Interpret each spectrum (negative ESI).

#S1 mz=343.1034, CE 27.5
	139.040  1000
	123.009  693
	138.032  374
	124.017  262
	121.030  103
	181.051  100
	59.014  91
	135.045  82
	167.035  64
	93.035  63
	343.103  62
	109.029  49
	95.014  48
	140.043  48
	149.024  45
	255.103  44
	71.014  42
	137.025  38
Ion C15H19O9-, likely [M-H]- of C15H20O9; structure open.
Fragment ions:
- 343.103: C15H19O9- (precursor)
- 181.051: C9H9O4-
- 167.035: C8H7O4-
- 149.024: C8H5O3-
- 139.040: C7H7O3-
- 138.032: C7H6O3-•
- 135.045: C8H7O2-
- 124.017: C6H4O3-•
- 121.030: C7H5O2-
- 109.029: C6H5O2-
- 95.014: C5H3O2-
- 93.035: C6H5O-
- 71.014: C3H3O2-
- 59.014: C2H3O2-
Structure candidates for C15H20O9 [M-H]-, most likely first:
- COc1cc(OC2OC(COC(C)=O)C(O)C(O)C2O)ccc1O (in silico), p=8%
- COc1cc(O)ccc1OC1OC(COC(C)=O)C(O)C(O)C1O (in silico), p=5%
- COc1cc(OC2OC(CO)C(O)C(O)C2OC(C)=O)ccc1O (in silico), p=3%
- other, p=84%

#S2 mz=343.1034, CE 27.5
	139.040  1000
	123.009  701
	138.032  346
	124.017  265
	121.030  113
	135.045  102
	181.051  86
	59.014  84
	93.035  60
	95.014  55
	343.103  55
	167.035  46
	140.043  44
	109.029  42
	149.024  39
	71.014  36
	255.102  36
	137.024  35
Ion C15H19O9-, likely [M-H]- of C15H20O9; structure open. Likely class: Organooxygen compounds.
Fragment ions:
- 343.103: C15H19O9- (precursor)
- 181.051: C9H9O4-
- 167.035: C8H7O4-
- 139.040: C7H7O3-
- 138.032: C7H6O3-•
- 135.045: C8H7O2-
- 124.017: C6H4O3-•
- 121.030: C7H5O2-
- 109.029: C6H5O2-
- 95.014: C5H3O2-
- 93.035: C6H5O-
- 59.014: C2H3O2-
Structure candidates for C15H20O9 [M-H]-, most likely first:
- COc1cc(OC2OC(COC(C)=O)C(O)C(O)C2O)ccc1O (in silico), p=8%
- COc1cc(O)ccc1OC1OC(COC(C)=O)C(O)C(O)C1O (in silico), p=5%
- COc1cc(OC2OC(CO)C(O)C(O)C2OC(C)=O)ccc1O (in silico), p=3%
- other, p=84%

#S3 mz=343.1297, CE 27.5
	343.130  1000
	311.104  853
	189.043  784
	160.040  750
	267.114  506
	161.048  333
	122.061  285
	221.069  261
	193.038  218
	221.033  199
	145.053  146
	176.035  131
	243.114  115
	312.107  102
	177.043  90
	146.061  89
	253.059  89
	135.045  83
Ion C18H19N2O5-, likely [M-H]- of C18H20N2O5; structure open.
Fragment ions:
- 343.130: C18H19N2O5- (precursor)
- 311.104: C17H15N2O4-
- 267.114: C16H15N2O2-
- 243.114: C14H15N2O2-
- 221.033: C10H7NO5-•
- 193.038: C9H7NO4-•
- 189.043: C10H7NO3-•
- 177.043: C9H7NO3-•
- 176.035: C9H6NO3-
- 161.048: C9H7NO2-•
- 160.040: C9H6NO2-
- 146.061: C9H8NO-
- 145.053: C9H7NO-•
- 135.045: C8H7O2-
- 122.061: C7H8NO-

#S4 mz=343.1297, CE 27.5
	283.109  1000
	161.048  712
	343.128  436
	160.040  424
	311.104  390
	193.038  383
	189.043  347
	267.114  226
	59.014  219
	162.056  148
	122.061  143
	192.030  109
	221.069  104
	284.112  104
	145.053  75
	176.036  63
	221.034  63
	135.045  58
The ion is C18H19N2O5-.
Fragment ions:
- 343.128: C18H19N2O5- (precursor)
- 311.104: C17H15N2O4-
- 283.109: C16H15N2O3-
- 267.114: C16H15N2O2-
- 221.069: C11H11NO4-•
- 193.038: C9H7NO4-•
- 192.030: C9H6NO4-
- 189.043: C10H7NO3-•
- 176.036: C9H6NO3-
- 162.056: C9H8NO2-
- 161.048: C9H7NO2-•
- 160.040: C9H6NO2-
- 135.045: C8H7O2-
- 122.061: C7H8NO-
- 59.014: C2H3O2-

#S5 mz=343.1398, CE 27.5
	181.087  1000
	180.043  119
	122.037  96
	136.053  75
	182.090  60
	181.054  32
The ion is C16H23O8-. Likely class: Organooxygen compounds.
Fragment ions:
- 181.087: C10H13O3-
- 180.043: C9H8O4-•

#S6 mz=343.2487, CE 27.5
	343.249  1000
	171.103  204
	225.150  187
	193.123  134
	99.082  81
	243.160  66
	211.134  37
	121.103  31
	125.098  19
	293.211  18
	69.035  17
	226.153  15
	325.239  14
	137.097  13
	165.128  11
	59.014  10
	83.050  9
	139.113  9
Ion C19H35O5-, likely [M-H]- of C19H36O5; structure open. Likely class: Fatty Acyls.
Fragment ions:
- 343.249: C19H35O5- (precursor)
- 325.239: C19H33O4-
- 243.160: C13H23O4-
- 225.150: C13H21O3-
- 211.134: C12H19O3-
- 171.103: C9H15O3-
- 165.128: C11H17O-
- 139.113: C9H15O-
- 137.097: C9H13O-
- 125.098: C8H13O-
- 121.103: C9H13-
- 99.082: C6H11O-
- 83.050: C5H7O-
- 69.035: C4H5O-
- 59.014: C2H3O2-
Structure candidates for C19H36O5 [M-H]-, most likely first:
- 9,13-dihydroxy-12-methoxyoctadec-10-enoic acid, CCCCCC(O)C(C=CC(O)CCCCCCCC(=O)O)OC, p=30%
- 9,13-dihydroxy-10-methoxyoctadec-11-enoic acid, CCCCCC(O)C=CC(OC)C(O)CCCCCCCC(=O)O, p=5%
- 12,13-dihydroxy-11-methoxy-9-octadecenoic acid, CCCCCC(O)C(O)C(C=CCCCCCCCC(=O)O)OC, p=4%
- other, p=61%

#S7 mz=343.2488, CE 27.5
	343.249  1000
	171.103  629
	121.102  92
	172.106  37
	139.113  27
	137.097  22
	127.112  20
Ion C19H35O5-, likely [M-H]- of C19H36O5; structure open. Likely class: Fatty Acyls.
Fragment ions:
- 343.249: C19H35O5- (precursor)
- 171.103: C9H15O3-
- 139.113: C9H15O-
- 121.102: C9H13-
Structure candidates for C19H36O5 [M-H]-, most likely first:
- 9,13-dihydroxy-10-methoxyoctadec-11-enoic acid, CCCCCC(O)C=CC(OC)C(O)CCCCCCCC(=O)O, p=30%
- 9,12-dihydroxy-13-methoxyoctadec-10-enoic acid, CCCCCC(OC)C(O)C=CC(O)CCCCCCCC(=O)O, p=6%
- 9,13-dihydroxy-12-methoxyoctadec-10-enoic acid, CCCCCC(O)C(C=CC(O)CCCCCCCC(=O)O)OC, p=5%
- other, p=59%

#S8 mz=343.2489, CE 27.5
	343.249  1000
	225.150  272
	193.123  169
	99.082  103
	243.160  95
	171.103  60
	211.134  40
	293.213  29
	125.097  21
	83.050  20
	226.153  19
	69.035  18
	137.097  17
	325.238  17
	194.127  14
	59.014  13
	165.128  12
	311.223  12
Ion C19H35O5-, likely [M-H]- of C19H36O5; structure open. Likely class: Fatty Acyls.
Fragment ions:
- 343.249: C19H35O5- (precursor)
- 325.238: C19H33O4-
- 311.223: C18H31O4-
- 293.213: C18H29O3-
- 243.160: C13H23O4-
- 225.150: C13H21O3-
- 211.134: C12H19O3-
- 171.103: C9H15O3-
- 137.097: C9H13O-
- 125.097: C8H13O-
- 99.082: C6H11O-
- 83.050: C5H7O-
- 69.035: C4H5O-
- 59.014: C2H3O2-
Structure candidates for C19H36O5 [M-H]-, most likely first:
- 9,13-dihydroxy-12-methoxyoctadec-10-enoic acid, CCCCCC(O)C(C=CC(O)CCCCCCCC(=O)O)OC, p=30%
- 9,13-dihydroxy-10-methoxyoctadec-11-enoic acid, CCCCCC(O)C=CC(OC)C(O)CCCCCCCC(=O)O, p=5%
- 12,13-dihydroxy-11-methoxy-9-octadecenoic acid, CCCCCC(O)C(O)C(C=CCCCCCCCC(=O)O)OC, p=4%
- other, p=61%

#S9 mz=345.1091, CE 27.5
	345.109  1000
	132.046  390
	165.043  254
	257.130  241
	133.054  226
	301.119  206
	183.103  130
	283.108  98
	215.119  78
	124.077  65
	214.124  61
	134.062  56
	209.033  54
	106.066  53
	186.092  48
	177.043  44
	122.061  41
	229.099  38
Ion C17H17N2O6-, likely [M-H]- of C17H18N2O6; structure open.
Fragment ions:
- 345.109: C17H17N2O6- (precursor)
- 301.119: C16H17N2O4-
- 257.130: C15H17N2O2-
- 229.099: C13H13N2O2-
- 215.119: C13H15N2O-
- 214.124: C14H16NO-
- 209.033: C9H7NO5-•
- 186.092: C12H12NO-
- 177.043: C9H7NO3-•
- 165.043: C8H7NO3-•
- 134.062: C8H8NO-
- 133.054: C8H7NO-•
- 132.046: C8H6NO-
- 124.077: C7H10NO-
- 122.061: C7H8NO-
- 106.066: C7H8N-

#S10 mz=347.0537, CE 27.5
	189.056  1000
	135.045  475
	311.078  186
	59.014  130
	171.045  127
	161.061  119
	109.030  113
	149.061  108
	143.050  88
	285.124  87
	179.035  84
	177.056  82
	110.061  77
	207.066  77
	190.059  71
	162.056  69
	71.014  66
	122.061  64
Ion C14H16ClO8-, likely [M+Cl]- of C14H16O8; structure open.
Fragment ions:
- 311.078: C14H15O8-
- 207.066: C11H11O4-
- 189.056: C11H9O3-
- 179.035: C9H7O4-
- 177.056: C10H9O3-
- 171.045: C11H7O2-
- 161.061: C10H9O2-
- 149.061: C9H9O2-
- 143.050: C10H7O-
- 135.045: C8H7O2-
- 109.030: C6H5O2-
- 71.014: C3H3O2-
- 59.014: C2H3O2-

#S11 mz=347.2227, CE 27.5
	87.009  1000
The ion is C21H31O4-.
Fragment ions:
- 87.009: C3H3O3-

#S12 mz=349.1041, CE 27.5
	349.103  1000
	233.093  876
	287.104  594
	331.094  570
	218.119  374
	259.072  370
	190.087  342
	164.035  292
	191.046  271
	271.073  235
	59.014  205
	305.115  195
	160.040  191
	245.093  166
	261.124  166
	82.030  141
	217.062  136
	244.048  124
Ion C16H17N2O7-, likely [M-H]- of C16H18N2O7; structure open.
Fragment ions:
- 349.103: C16H17N2O7- (precursor)
- 331.094: C16H15N2O6-
- 305.115: C15H17N2O5-
- 287.104: C15H15N2O4-
- 271.073: C14H11N2O4-
- 261.124: C14H17N2O3-
- 259.072: C13H11N2O4-
- 233.093: C12H13N2O3-
- 218.119: C13H16NO2-
- 217.062: C11H9N2O3-
- 191.046: C9H7N2O3-
- 190.087: C11H12NO2-
- 164.035: C8H6NO3-
- 160.040: C9H6NO2-
- 82.030: C4H4NO-
- 59.014: C2H3O2-

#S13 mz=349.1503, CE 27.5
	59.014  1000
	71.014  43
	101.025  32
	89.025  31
The ion is C15H25O9-.
Fragment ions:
- 71.014: C3H3O2-
- 59.014: C2H3O2-

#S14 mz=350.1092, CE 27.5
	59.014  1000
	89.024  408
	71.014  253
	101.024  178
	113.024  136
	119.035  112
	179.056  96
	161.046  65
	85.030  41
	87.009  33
Best ion formula, uncertain: C13H20NO10-.
Fragment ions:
- 179.056: C6H11O6-
- 161.046: C6H9O5-
- 119.035: C4H7O4-
- 113.024: C5H5O3-
- 101.024: C4H5O3-
- 89.024: C3H5O3-
- 85.030: C4H5O2-
- 71.014: C3H3O2-
- 59.014: C2H3O2-

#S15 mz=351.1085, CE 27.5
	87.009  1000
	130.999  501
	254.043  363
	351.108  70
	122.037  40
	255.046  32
Ion C17H19O8-, likely [M-H]- of C17H20O8; structure open.
Fragment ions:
- 351.108: C17H19O8- (precursor)
- 254.043: C11H10O7-•
- 130.999: C4H3O5-
- 87.009: C3H3O3-

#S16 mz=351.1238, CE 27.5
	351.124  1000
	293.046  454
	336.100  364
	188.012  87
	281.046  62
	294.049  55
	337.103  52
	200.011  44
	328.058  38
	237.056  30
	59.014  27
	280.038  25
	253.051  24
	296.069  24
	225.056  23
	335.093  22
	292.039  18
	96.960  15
Ion C21H19O5-, likely [M-H]- of C21H20O5; structure open.
Fragment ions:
- 351.124: C21H19O5- (precursor)
- 336.100: C20H16O5-•
- 335.093: C20H15O5-
- 293.046: C17H9O5-
- 281.046: C16H9O5-
- 253.051: C15H9O4-
- 237.056: C15H9O3-
- 225.056: C14H9O3-
- 59.014: C2H3O2-

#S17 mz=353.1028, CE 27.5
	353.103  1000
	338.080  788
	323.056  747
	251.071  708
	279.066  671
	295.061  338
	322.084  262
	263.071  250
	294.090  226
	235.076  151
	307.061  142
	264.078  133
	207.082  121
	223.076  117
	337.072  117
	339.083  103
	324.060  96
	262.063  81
The ion is C20H17O6-.
Fragment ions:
- 353.103: C20H17O6- (precursor)
- 338.080: C19H14O6-•
- 323.056: C18H11O6-
- 307.061: C18H11O5-
- 295.061: C17H11O5-
- 294.090: C18H14O4-•
- 279.066: C17H11O4-
- 263.071: C17H11O3-
- 251.071: C16H11O3-
- 235.076: C16H11O2-
- 223.076: C15H11O2-
- 207.082: C15H11O-

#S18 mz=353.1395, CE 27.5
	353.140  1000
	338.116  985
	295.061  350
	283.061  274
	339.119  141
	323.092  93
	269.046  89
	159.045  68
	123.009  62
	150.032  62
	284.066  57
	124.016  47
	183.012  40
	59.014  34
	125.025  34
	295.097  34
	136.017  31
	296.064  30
Ion C21H21O5-, likely [M-H]- of C21H22O5; structure open.
Fragment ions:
- 353.140: C21H21O5- (precursor)
- 338.116: C20H18O5-•
- 295.061: C17H11O5-
- 269.046: C15H9O5-
- 159.045: C10H7O2-

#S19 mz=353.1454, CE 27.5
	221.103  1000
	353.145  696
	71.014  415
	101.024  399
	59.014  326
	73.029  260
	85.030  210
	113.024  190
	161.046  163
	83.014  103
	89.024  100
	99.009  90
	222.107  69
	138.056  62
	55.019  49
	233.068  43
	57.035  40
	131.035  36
Ion C14H25O10-, likely [M-H]- of C14H26O10; structure open. Likely class: Organooxygen compounds.
Fragment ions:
- 353.145: C14H25O10- (precursor)
- 221.103: C9H17O6-
- 161.046: C6H9O5-
- 113.024: C5H5O3-
- 101.024: C4H5O3-
- 99.009: C4H3O3-
- 89.024: C3H5O3-
- 85.030: C4H5O2-
- 83.014: C4H3O2-
- 73.029: C3H5O2-
- 71.014: C3H3O2-
- 59.014: C2H3O2-
- 57.035: C3H5O-
- 55.019: C3H3O-
Structure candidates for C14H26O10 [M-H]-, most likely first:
- CCCOC1OC(CO)C(O)C(O)C1OC1OCC(O)C(O)C1O, p=47%
- CC(C)OC1OC(COC2OCC(O)(CO)C2O)C(O)C(O)C1O, p=15%
- other, p=38%

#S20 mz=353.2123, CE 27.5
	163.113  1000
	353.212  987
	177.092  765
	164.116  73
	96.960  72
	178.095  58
Ion C23H29O3-, likely [M-H]- of C23H30O3; structure open. Likely class: Benzene and substituted derivatives.
Fragment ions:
- 353.212: C23H29O3- (precursor)
- 177.092: C11H13O2-
- 163.113: C11H15O-
Structure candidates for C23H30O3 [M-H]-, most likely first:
- Cc1cc(Cc2cc(C)cc(C(C)(C)C=O)c2O)c(O)c(C(C)(C)C)c1 (in silico), p=10%
- Cc1cc(C(C)(C)C)cc(Cc2cc(C(C)(C)C)cc(C=O)c2O)c1O, p=9%
- Cc1cc(Cc2cc(C=O)cc(C(C)(C)C)c2O)c(O)c(C(C)(C)C)c1 (in silico), p=4%
- bis(3-tert-butyl-2-hydroxy-5-methylphenyl)methanone, Cc1cc(C(=O)c2cc(C)cc(C(C)(C)C)c2O)c(O)c(C(C)(C)C)c1, p=3%
- other, p=74%

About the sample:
Source given for the study: Pterocarpus macrocarpus
Instrument: Q Exactive
Study: Reference metabolome of Pterocarpus macrocarpus, several tissues, redundant spectra removed
